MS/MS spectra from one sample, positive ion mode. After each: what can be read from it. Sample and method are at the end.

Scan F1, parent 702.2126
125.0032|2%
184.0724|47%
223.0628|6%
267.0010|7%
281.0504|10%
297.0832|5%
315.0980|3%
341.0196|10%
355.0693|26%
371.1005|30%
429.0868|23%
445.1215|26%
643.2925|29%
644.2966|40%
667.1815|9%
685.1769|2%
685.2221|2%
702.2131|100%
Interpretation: No annotation. tR 287 s.

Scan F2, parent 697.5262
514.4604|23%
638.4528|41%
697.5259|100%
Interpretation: Lipid SM 32:1;O2 (C37H75N2O6P, [M+Na]+); chains and positions are not fixed. Confidence 0.96. tR 305 s.
Fragment ions: 697.5259 C37H75N2NaO6P+ precursor; 638.4528 C34H66NNaO6P+ loss of C3H9N

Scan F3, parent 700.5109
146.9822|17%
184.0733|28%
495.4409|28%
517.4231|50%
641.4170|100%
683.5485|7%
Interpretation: No confident match or formula. tR 314 s.

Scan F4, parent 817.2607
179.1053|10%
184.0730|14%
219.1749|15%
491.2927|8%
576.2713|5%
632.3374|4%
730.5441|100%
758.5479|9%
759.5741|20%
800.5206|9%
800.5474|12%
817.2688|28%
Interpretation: No annotation. tR 331 s.

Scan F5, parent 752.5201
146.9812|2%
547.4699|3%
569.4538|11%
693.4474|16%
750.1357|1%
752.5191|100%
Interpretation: Ion C40H76NNaO8P+, likely [M+Na]+ of C40H76NO8P; structure open. Likely class: Glycerophospholipids. Confidence 0.98. tR 335 s.
Fragment ions: 752.5191 C40H76NNaO8P+ precursor; 693.4474 C37H67NaO8P+ loss of C3H9N; 146.9812 C2H5NaO4P+

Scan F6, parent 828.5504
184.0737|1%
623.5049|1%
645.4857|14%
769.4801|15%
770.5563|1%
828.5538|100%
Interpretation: Ion C46H80NNaO8P+, likely [M+Na]+ of C46H80NO8P; structure open. Likely class: Glycerophospholipids. Confidence 0.92. tR 356 s.
Fragment ions: 828.5538 C46H80NNaO8P+ precursor; 769.4801 C43H71NaO8P+ loss of C3H9N

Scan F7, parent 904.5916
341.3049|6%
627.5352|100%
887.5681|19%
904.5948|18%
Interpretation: Ion C47H87NO13P+, likely [M+NH4]+ of C47H83O13P; structure open. Likely class: Glycerophospholipids. Confidence 0.99. tR 356 s.
Fragment ions: 904.5948 C47H87NO13P+ precursor; 887.5681 C47H84O13P+ loss of NH3; 627.5352 C41H71O4+; 341.3049 C21H41O3+

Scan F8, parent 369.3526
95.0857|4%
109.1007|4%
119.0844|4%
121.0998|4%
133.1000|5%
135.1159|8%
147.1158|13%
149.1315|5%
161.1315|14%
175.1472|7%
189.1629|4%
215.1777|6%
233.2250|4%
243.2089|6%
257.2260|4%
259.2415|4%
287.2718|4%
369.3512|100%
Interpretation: Ion formula C27H45+; adduct and structure open. Likely class: Steroids and steroid derivatives. Confidence 1.00. tR 357 s.
Fragment ions: 369.3512 C27H45+ precursor; 287.2718 C21H35+ loss of C6H10; 259.2415 C19H31+; 257.2260 C19H29+; 243.2089 C18H27+; 233.2250 C17H29+; 189.1629 C14H21+; 175.1472 C13H19+; 161.1315 C12H17+; 149.1315 C11H17+; 147.1158 C11H15+; 135.1159 C10H15+; 133.1000 C10H13+; 119.0844 C9H11+; 109.1007 C8H13+; 95.0857 C7H11+

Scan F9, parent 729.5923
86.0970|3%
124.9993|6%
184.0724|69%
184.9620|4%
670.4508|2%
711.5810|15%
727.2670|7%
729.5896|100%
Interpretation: Lipid: SM 36:2;O2 (C41H81N2O6P, [M+H]+). Sum composition; the individual chains are not resolved. tR 358 s.
Fragment ions: 729.5896 C41H82N2O6P+ precursor; 711.5810 C41H80N2O5P+ loss of H2O; 184.0724 C5H15NO4P+; 124.9993 C2H6O4P+

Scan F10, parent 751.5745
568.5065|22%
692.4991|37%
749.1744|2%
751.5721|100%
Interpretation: Lipid SM 36:2;O2 (C41H81N2O6P, [M+Na]+); chains and positions are not fixed. Confidence 1.00. tR 358 s.
Fragment ions: 751.5721 C41H81N2NaO6P+ precursor; 692.4991 C38H72NNaO6P+ loss of C3H9N

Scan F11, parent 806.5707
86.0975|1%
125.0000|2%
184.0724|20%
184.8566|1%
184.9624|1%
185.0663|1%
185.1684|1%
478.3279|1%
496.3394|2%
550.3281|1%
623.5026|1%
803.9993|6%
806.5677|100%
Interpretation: phosphatidylcholine; PC 38:6; C46H80NO8P; [M+H]+. Only the total of carbons and double bonds is known. tR 366 s.
Fragment ions: 806.5677 C46H81NO8P+ precursor; 550.3281 C30H49NO6P+; 184.0724 C5H15NO4P+; 125.0000 C2H6O4P+

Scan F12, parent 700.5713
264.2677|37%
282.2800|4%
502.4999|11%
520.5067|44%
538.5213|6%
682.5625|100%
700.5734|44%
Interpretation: Level 3: HexCer 18:1;O2/16:0 | C40H77NO8 | [M+H]+. Double-bond positions are not determined. tR 370 s.
Fragment ions: 700.5734 C40H78NO8+ precursor; 682.5625 C40H76NO7+ loss of H2O; 538.5213 C34H68NO3+; 520.5067 C34H66NO2+; 502.4999 C34H64NO+; 282.2800 C18H36NO+; 264.2677 C18H34N+

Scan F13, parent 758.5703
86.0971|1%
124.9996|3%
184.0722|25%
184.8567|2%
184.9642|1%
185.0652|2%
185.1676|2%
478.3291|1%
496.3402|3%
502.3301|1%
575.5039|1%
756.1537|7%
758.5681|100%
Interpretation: Level 3: PC 34:2 | C42H80NO8P | [M+H]+. Sum composition; the individual chains are not resolved. tR 371 s.
Fragment ions: 758.5681 C42H81NO8P+ precursor; 575.5039 C37H67O4+; 502.3301 C26H49NO6P+; 496.3402 C24H51NO7P+; 184.0722 C5H15NO4P+; 124.9996 C2H6O4P+; 86.0971 C5H12N+

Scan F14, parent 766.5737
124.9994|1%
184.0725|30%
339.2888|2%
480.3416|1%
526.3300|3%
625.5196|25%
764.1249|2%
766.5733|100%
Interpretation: Level 3: PC O-36:5 | C44H80NO7P | [M+H]+. tR 388 s.
Fragment ions: 766.5733 C44H81NO7P+ precursor; 526.3300 C28H49NO6P+; 480.3416 C24H51NO6P+; 339.2888 C21H39O3+; 184.0725 C5H15NO4P+; 124.9994 C2H6O4P+

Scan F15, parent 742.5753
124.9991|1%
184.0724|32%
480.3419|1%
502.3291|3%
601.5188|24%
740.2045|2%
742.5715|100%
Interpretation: Lipid: PC O-34:3 (C42H80NO7P, [M+H]+). tR 391 s.
Fragment ions: 742.5715 C42H81NO7P+ precursor; 601.5188 C39H69O4+; 502.3291 C26H49NO6P+; 480.3419 C24H51NO6P+; 184.0724 C5H15NO4P+; 124.9991 C2H6O4P+

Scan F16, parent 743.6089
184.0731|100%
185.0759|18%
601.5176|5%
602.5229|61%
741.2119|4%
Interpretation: Fragments are those of a sphingomyelin. Mass fits SM 37:2;O2, C42H83N2O6P, as [M+H]+. Sum composition; the individual chains are not resolved. tR 396 s.
Fragment ions: 184.0731 C5H15NO4P+

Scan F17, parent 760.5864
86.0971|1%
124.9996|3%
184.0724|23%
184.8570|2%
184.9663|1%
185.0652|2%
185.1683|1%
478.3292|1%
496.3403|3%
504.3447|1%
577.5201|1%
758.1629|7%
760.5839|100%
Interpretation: Lipid: PC 34:1 (C42H82NO8P, [M+H]+). Only the total of carbons and double bonds is known. tR 398 s.
Fragment ions: 760.5839 C42H83NO8P+ precursor; 577.5201 C37H69O4+; 504.3447 C26H51NO6P+; 496.3403 C24H51NO7P+; 184.0724 C5H15NO4P+; 124.9996 C2H6O4P+; 86.0971 C5H12N+

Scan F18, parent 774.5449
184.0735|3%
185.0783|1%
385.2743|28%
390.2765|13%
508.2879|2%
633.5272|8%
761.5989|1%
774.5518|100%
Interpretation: Precursor ion composition C45H77NO7P+; no structure assigned. tR 402 s.
Fragment ions: 633.5272 C39H72NO3P+•; 385.2743 C25H37O3+; 184.0735 C5H15NO4P+

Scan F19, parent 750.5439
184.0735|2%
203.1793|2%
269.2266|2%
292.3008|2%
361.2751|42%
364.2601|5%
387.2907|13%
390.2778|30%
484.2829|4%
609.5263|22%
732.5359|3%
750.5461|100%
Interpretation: Ion C43H77NO7P+, likely [M+H]+ of C43H76NO7P; structure open. Likely class: Glycerophospholipids. Confidence 0.99. tR 406 s.
Fragment ions: 750.5461 C43H77NO7P+ precursor; 732.5359 C43H75NO6P+ loss of H2O; 609.5263 C41H69O3+; 484.2829 C25H43NO6P+; 364.2601 C18H39NO4P+; 203.1793 C15H23+; 184.0735 C5H15NO4P+

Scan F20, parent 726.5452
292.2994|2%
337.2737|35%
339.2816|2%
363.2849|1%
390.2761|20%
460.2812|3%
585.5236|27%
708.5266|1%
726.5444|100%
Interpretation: Lipid PE O-36:4 (C41H76NO7P, [M+H]+); chains and positions are not fixed. Confidence 0.99. tR 408 s.
Fragment ions: 726.5444 C41H77NO7P+ precursor; 585.5236 C39H69O3+; 460.2812 C23H43NO6P+; 337.2737 C21H37O3+; 292.2994 C20H38N+

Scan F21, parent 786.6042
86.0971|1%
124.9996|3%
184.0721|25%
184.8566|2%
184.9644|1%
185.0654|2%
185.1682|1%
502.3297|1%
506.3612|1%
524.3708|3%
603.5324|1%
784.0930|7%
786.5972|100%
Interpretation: [M+H]+ of PC 36:2, C44H84NO8P (rule-based lipid annotation). tR 409 s.
Fragment ions: 786.5972 C44H85NO8P+ precursor; 603.5324 C39H71O4+; 524.3708 C26H55NO7P+; 184.0721 C5H15NO4P+; 124.9996 C2H6O4P+; 86.0971 C5H12N+

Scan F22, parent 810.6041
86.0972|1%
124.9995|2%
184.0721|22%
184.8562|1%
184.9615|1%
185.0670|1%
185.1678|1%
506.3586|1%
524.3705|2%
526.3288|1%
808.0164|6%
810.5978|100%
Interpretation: [M+H]+ of PC 38:4, C46H84NO8P (rule-based lipid annotation). Only the total of carbons and double bonds is known. tR 409 s.
Fragment ions: 810.5978 C46H85NO8P+ precursor; 524.3705 C26H55NO7P+; 184.0721 C5H15NO4P+; 124.9995 C2H6O4P+; 86.0972 C5H12N+

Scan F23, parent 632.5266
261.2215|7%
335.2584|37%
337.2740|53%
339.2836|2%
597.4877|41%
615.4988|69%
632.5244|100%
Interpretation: Fragments are those of a diacylglycerol. Mass fits DG 18:2_18:3, C39H66O5, as [M+NH4]+. tR 413 s.
Fragment ions: 632.5244 C39H70NO5+ precursor; 615.4988 C39H67O5+ loss of NH3; 597.4877 C39H65O4+ loss of H2O + NH3; 337.2740 C21H37O3+; 335.2584 C21H35O3+; 261.2215 C18H29O+

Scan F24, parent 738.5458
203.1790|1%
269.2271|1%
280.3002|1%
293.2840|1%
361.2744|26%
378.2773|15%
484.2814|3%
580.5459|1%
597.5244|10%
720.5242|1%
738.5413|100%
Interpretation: Ion C42H77NO7P+, likely [M+H]+ of C42H76NO7P; structure open. Likely class: Glycerophospholipids. Confidence 0.99. tR 414 s.
Fragment ions: 738.5413 C42H77NO7P+ precursor; 597.5244 C40H69O3+; 484.2814 C25H43NO6P+; 361.2744 C23H37O3+; 293.2840 C20H37O+; 280.3002 C19H38N+; 203.1790 C15H23+

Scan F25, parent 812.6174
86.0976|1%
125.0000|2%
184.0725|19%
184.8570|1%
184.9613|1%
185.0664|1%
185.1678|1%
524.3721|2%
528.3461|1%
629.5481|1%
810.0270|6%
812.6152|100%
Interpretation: Fragments are those of a phosphatidylcholine. Mass fits PC 38:3, C46H86NO8P, as [M+H]+. Sum composition; the individual chains are not resolved. tR 422 s.
Fragment ions: 812.6152 C46H87NO8P+ precursor; 528.3461 C28H51NO6P+; 524.3721 C26H55NO7P+; 184.0725 C5H15NO4P+; 125.0000 C2H6O4P+

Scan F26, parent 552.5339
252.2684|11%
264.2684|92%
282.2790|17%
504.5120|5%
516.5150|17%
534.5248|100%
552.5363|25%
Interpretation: Lipid: Cer 18:1;O2/17:0 (C35H69NO3, [M+H]+). Double-bond positions are not determined. tR 423 s.
Fragment ions: 552.5363 C35H70NO3+ precursor; 534.5248 C35H68NO2+ loss of H2O; 516.5150 C35H66NO+ loss of 2 H2O; 504.5120 C34H66NO+ loss of CH4O2; 282.2790 C18H36NO+; 264.2684 C18H34N+; 252.2684 C17H34N+

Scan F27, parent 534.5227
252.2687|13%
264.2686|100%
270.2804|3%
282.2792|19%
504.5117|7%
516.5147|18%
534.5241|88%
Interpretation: Ion formula C35H68NO2+; adduct and structure open. Likely class: Sphingolipids. Confidence 1.00. tR 426 s.
Fragment ions: 534.5241 C35H68NO2+ precursor; 516.5147 C35H66NO+ loss of H2O; 504.5117 C34H66NO+ loss of CH2O; 282.2792 C18H36NO+; 264.2686 C18H34N+; 252.2687 C17H34N+

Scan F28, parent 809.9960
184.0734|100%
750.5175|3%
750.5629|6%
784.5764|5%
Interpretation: Not annotated. tR 427 s.

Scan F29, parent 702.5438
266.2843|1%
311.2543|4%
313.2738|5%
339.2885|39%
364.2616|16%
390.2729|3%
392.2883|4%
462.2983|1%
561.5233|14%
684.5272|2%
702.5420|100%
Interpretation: Ion C39H77NO7P+, likely [M+H]+ of C39H76NO7P; structure open. Likely class: Glycerophospholipids. Confidence 1.00. tR 429 s.
Fragment ions: 702.5420 C39H77NO7P+ precursor; 684.5272 C39H75NO6P+ loss of H2O; 561.5233 C37H69O3+; 339.2885 C21H39O3+; 313.2738 C19H37O3+

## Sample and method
Sample origin: Homo sapiens
Sample: material: plasma; method: reversed-phase LC-MS QTOF positive mode; neuropathy: Neuropathy; clinical group: Diabetic
Study: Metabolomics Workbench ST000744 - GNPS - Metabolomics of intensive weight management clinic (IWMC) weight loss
Tags: Metabolomics Workbench, ST000744, MS analysis
MassIVE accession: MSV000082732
